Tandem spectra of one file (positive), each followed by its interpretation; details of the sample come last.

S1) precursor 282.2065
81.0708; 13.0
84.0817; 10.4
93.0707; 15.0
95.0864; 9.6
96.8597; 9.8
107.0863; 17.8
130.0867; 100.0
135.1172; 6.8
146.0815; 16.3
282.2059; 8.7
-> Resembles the [M+H]+ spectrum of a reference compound (CCCCCCCCCC(=O)N=C(C(=O)O)C(C)C, m/z 270.2064); the precursor differs by +C. Formula C16H27NO3, [M+H]+. The link is tentative. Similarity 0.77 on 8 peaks.

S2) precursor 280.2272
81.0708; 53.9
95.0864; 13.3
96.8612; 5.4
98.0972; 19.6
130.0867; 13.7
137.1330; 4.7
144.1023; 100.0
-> Level 3: related to the [M+H]+ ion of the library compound, CC(C)=CCCC(C)=CCN1CCCC1C(=O)O, with +C2H4 (+28.0313 Da). Ion C17H30NO2+, neutral C17H29NO2. The scaffold is a hypothesis. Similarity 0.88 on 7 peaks.

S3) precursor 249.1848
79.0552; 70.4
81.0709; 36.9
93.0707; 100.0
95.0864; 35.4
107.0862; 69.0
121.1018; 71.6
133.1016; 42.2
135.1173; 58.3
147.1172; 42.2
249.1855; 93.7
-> Composition C16H25O2+; not identified further.

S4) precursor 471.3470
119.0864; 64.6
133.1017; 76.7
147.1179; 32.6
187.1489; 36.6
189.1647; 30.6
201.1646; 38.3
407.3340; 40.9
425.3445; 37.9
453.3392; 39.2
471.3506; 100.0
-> Assigned ions: 407.3340 C29H43O+, 133.1017 C10H13+, 119.0864 C9H11+. Composition C30H47O4+; not identified further.

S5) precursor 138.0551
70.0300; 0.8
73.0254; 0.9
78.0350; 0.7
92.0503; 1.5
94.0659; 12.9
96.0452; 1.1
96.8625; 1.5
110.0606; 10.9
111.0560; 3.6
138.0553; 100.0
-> Composition C7H8NO2+; not identified further.

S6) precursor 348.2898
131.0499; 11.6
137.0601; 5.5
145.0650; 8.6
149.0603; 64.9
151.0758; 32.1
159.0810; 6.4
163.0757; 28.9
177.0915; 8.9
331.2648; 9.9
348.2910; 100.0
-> Composition C22H38NO2+; not identified further. Class: Carboxylic acids and derivatives.

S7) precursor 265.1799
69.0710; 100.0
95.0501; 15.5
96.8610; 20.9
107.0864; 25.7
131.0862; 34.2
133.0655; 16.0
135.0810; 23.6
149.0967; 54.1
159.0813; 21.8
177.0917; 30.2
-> Main product ions: 177.0917 C11H13O2+, 149.0967 C10H13O+, 131.0862 C10H11+, 69.0710 C5H9+. Composition C16H25O3+; not identified further.

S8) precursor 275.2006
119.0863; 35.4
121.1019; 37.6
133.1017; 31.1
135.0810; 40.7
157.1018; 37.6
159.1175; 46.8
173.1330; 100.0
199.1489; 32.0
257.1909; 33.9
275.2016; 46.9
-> Composition C18H27O2+; not identified further.
